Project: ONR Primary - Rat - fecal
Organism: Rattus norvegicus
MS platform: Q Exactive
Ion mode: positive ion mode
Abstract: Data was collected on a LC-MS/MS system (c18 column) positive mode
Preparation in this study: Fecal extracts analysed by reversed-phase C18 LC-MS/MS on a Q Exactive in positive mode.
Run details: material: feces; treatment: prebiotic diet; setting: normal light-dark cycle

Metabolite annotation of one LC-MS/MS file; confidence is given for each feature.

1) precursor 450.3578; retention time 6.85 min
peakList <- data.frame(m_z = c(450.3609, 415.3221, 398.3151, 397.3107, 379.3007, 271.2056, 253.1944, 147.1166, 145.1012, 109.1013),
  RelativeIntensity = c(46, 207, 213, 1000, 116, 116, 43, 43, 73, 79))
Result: Likely formula C27H44O4 ([M+NH4]+, ion C27H48NO4+). Confidence 0.96.
Peaks: m/z 450.3609 precursor; m/z 415.3221 C27H43O3+ (loss of H2O + NH3); m/z 397.3107 C27H41O2+ (loss of 2 H2O + NH3); m/z 379.3007 C27H39O+ (loss of H9NO3); m/z 147.1166 C11H15+; m/z 145.1012 C11H13+; m/z 109.1013 C8H13+
Possible structures for C27H44O4 [M+NH4]+ (probability): 3beta,7alpha-Dihydroxy-5-cholestenoate, CC(CCCC(C)C1CCC2C3C(O)C=C4CC(O)CCC4(C)C3CCC12C)C(=O)O, p=24%; CC12CCC3C(C(CCCCCCCC(=O)O)CC4CC(=O)CCC43C)C1CCC2O, p=5%; none of these, p=71%

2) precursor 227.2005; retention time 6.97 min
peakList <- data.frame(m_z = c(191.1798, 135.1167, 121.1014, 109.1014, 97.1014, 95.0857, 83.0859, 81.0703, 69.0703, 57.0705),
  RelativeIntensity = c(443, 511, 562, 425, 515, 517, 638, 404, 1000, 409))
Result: Likely formula C14H26O2 ([M+H]+, ion C14H27O2+). Confidence 0.95.
Peaks: m/z 191.1798 C14H23+ (loss of 2 H2O); m/z 121.1014 C9H13+ (loss of C5H14O2); m/z 109.1014 C8H13+ (loss of C6H14O2); m/z 97.1014 C7H13+ (loss of C7H14O2); m/z 95.0857 C7H11+ (loss of C7H16O2); m/z 83.0859 C6H11+ (loss of C8H16O2); m/z 81.0703 C6H9+ (loss of C8H18O2); m/z 69.0703 C5H9+ (loss of C9H18O2); m/z 57.0705 C4H9+ (loss of C10H18O2)

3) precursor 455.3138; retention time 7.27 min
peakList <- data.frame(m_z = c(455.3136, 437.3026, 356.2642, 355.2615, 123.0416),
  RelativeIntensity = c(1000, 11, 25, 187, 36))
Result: Likely formula C27H44O4 ([M+Na]+, ion C27H44NaO4+). Confidence 0.93.
Peaks: m/z 455.3136 precursor; m/z 437.3026 C27H42NaO3+ (loss of H2O); m/z 355.2615 C22H36NaO2+ (loss of C5H8O2); m/z 123.0416 C5H8NaO2+

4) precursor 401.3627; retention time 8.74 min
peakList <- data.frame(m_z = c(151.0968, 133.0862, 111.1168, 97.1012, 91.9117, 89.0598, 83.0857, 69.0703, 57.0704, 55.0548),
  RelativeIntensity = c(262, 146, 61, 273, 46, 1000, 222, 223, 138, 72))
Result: Likely formula C24H48O4 ([M+H]+, ion C24H49O4+). Class: Organooxygen compounds. Confidence 0.98.
Peaks: m/z 151.0968 C6H15O4+; m/z 111.1168 C8H15+; m/z 97.1012 C7H13+; m/z 83.0857 C6H11+; m/z 69.0703 C5H9+; m/z 57.0704 C4H9+; m/z 55.0548 C4H7+
Possible structures for C24H48O4 [M+H]+ (probability): 2-[2-[2-[(Z)-octadec-9-enoxy]ethoxy]ethoxy]ethanol, CCCCCCCCC=CCCCCCCCCOCCOCCOCCO, p=47%; none of these, p=53%

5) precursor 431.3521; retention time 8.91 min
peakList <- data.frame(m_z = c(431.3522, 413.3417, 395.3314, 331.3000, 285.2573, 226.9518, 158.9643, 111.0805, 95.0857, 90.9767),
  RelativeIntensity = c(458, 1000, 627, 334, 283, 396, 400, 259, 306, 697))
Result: The ion is C28H47O3+. Class: Steroids and steroid derivatives. Confidence 1.00.
Peaks: m/z 431.3522 precursor; m/z 413.3417 C28H45O2+ (loss of H2O); m/z 395.3314 C28H43O+ (loss of 2 H2O); m/z 331.3000 C23H39O+ (loss of C5H8O2); m/z 285.2573 C21H33+ (loss of C7H14O3); m/z 111.0805 C7H11O+; m/z 95.0857 C7H11+

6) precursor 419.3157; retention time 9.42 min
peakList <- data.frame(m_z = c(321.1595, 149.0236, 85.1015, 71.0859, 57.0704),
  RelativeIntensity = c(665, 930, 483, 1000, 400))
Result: Likely formula C26H42O4 ([M+H]+, ion C26H43O4+). Confidence 1.00.
Peaks: m/z 149.0236 C8H5O3+; m/z 85.1015 C6H13+; m/z 71.0859 C5H11+; m/z 57.0704 C4H9+
Possible structures for C26H42O4 [M+H]+ (probability): Diisononyl phthalate, CC(C)CCCCCCOC(=O)c1ccccc1C(=O)OCCCCCCC(C)C, p=30%; Maxacalcitol, C=C1C(=CC=C2CCCC3(C)C2CCC3C(C)OCCC(C)(C)O)CC(O)CC1O, p=12%; Bis(3,5,5-trimethylhexyl) phthalate, CC(CCOC(=O)c1ccccc1C(=O)OCCC(C)CC(C)(C)C)CC(C)(C)C, p=5%; CC(C)CCCCCCCOC(=O)c1ccccc1C(=O)OCCCCCC(C)C, p=4%; Dinonyl phthalate, CCCCCCCCCOC(=O)c1ccccc1C(=O)OCCCCCCCCC, p=3%; none of these, p=46%

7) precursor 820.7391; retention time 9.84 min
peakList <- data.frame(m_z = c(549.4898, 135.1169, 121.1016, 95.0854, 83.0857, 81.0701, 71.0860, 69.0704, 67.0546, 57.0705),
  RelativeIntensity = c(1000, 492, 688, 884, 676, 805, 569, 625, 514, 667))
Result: triacylglycerol; TG 48:2; C51H94O6; [M+NH4]+. Sum composition; the individual chains are not resolved.
Peaks: m/z 549.4898 C35H65O4+; m/z 135.1169 C10H15+; m/z 121.1016 C9H13+; m/z 95.0854 C7H11+; m/z 83.0857 C6H11+; m/z 81.0701 C6H9+; m/z 71.0860 C5H11+; m/z 69.0704 C5H9+; m/z 67.0546 C5H7+; m/z 57.0705 C4H9+

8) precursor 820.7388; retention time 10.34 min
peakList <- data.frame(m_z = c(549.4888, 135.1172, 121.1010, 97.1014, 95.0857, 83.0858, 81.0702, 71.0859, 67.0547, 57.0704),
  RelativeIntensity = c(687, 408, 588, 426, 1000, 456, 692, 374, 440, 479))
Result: [M+NH4]+ of TG 48:2, C51H94O6 (rule-based lipid annotation).
Peaks: m/z 549.4888 C35H65O4+; m/z 135.1172 C10H15+; m/z 121.1010 C9H13+; m/z 97.1014 C7H13+; m/z 95.0857 C7H11+; m/z 83.0858 C6H11+; m/z 81.0702 C6H9+; m/z 71.0859 C5H11+; m/z 67.0547 C5H7+; m/z 57.0704 C4H9+

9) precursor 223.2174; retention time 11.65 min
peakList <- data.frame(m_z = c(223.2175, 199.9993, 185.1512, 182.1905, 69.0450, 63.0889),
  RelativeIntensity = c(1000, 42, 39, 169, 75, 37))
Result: The ion is C14H27N2+. Confidence 0.92.
Peaks: m/z 223.2175 precursor; m/z 182.1905 C12H24N+ (loss of C2H3N); m/z 69.0450 C3H5N2+ (loss of C11H22)

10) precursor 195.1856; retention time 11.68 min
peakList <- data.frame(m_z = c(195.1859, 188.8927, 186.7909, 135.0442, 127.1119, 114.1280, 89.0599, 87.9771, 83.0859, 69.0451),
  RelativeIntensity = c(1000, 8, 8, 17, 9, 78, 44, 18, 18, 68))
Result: The ion is C12H23N2+. Confidence 0.97.
Peaks: m/z 195.1859 precursor; m/z 114.1280 C7H16N+ (loss of C5H7N); m/z 83.0859 C6H11+ (loss of C6H12N2); m/z 69.0451 C3H5N2+ (loss of C9H18)
